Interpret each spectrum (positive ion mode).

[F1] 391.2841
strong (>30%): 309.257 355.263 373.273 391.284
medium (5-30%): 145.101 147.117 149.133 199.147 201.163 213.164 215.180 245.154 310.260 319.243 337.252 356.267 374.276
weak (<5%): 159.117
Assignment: Tentative: 12-Ketolithocholic acid (C24H38O4, [M+H]+), CC(CCC(=O)O)C1CCC2C3CCC4CC(O)CCC4(C)C3CC(=O)C12C, or a close isomer. Belongs to Lipids and lipid-like molecules / Steroids and steroid derivatives. It comes off at 6.2 min.
Assigned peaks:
- 391.284 precursor
- 373.273 C24H37O3+ (H2O lost)
- 355.263 C24H35O2+ (2 H2O lost)
- 337.252 C24H33O+ (3 H2O lost)
- 319.243 C24H31+ (H8O4 lost)
- 309.257 C23H33+ (CH6O4 lost)
- 245.154 C16H21O2+
- 215.180 C16H23+
- 213.164 C16H21+
- 201.163 C15H21+
- 199.147 C15H19+
- 149.133 C11H17+
- 145.101 C11H13+

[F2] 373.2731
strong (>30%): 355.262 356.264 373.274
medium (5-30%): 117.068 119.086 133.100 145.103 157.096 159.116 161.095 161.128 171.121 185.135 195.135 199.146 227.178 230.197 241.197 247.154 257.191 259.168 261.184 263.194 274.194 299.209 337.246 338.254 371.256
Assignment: Ion formula C24H37O3+; adduct and structure open. Class: Steroids and steroid derivatives. (p = 1.00). It comes off at 6.4 min.
Assigned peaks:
- 373.274 precursor
- 355.262 C24H35O2+ (H2O lost)
- 261.184 C17H25O2+
- 259.168 C17H23O2+
- 227.178 C17H23+
- 161.095 C11H13O+
- 159.116 C12H15+
- 133.100 C10H13+
- 119.086 C9H11+

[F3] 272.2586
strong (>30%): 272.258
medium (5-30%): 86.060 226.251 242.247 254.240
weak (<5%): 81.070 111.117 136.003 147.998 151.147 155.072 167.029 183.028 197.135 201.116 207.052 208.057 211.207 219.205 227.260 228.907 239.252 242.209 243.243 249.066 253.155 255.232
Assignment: Ion formula C16H34NO2+; adduct and structure open. (p = 0.96). It comes off at 6.4 min.
Assigned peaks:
- 272.258 precursor
- 255.232 C16H31O2+ (NH3 lost)
- 242.247 C15H32NO+ (CH2O lost)
- 111.117 C8H15+
- 86.060 C4H8NO+
- 81.070 C6H9+

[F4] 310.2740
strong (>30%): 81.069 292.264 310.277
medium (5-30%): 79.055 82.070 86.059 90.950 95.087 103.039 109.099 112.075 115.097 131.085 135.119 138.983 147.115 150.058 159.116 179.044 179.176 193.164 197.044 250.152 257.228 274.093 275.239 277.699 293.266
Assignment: Ion formula C19H36NO2+; adduct and structure open. (p = 0.99). It comes off at 6.5 min.
Assigned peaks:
- 310.277 precursor
- 292.264 C19H34NO+ (H2O lost)
- 159.116 C12H15+
- 131.085 C10H11+
- 112.075 C6H10NO+
- 81.069 C6H9+
- 79.055 C6H7+

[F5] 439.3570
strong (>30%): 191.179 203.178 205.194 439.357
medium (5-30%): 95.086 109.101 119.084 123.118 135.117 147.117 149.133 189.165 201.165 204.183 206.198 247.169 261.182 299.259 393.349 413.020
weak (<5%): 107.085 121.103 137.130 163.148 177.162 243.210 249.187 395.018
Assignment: Ion formula C30H47O2+; adduct and structure open. (p = 1.00). It comes off at 6.8 min.
Possible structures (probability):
- Oleanolic acid, CC1(C)CCC2(C(=O)O)CCC3(C)C(=CCC4C5(C)CCC(O)C(C)(C)C5CCC43C)C2C1 as [M+H-H2O]+ 0.10
- CC1(C)CCC2(C(=O)O)CCC3(C)C(=CCC4C5(C)CC=CC(C)(C)C5CCC43C)C2C1 as [M+H]+ 0.07
- Ursolic acid, CC1CCC2(C(=O)O)CCC3(C)C(=CCC4C5(C)CCC(O)C(C)(C)C5CCC43C)C2C1C as [M+H-H2O]+ 0.06
- Ursolic acid (Malol), CC1CC(C(=O)O)C2CCC3(C)C(=CCC4C5(C)CCC(O)C(C)(C)C5CCC43C)C2C1C as [M+H-H2O]+ 0.04
- Dulcioic acid, CC1C(C(=O)O)CCC2(C)CCC3(C)C(=CCC4C5(C)CCC(O)C(C)(C)C5CCC43C)C12 as [M+H-H2O]+ 0.03
- not listed 0.70
Assigned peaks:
- 439.357 precursor
- 247.169 C16H23O2+
- 243.210 C18H27+
- 205.194 C15H25+
- 203.178 C15H23+
- 191.179 C14H23+
- 163.148 C12H19+
- 149.133 C11H17+
- 147.117 C11H15+
- 135.117 C10H15+
- 109.101 C8H13+
- 107.085 C8H11+

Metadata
Species: Mus musculus
Mass spectrometer: Bruker impact HD (Q-TOF)
Time: embryonic day 15.5
Data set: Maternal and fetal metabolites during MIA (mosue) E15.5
Tags: pregnancy, microbiome, fetomaternal, E15.5
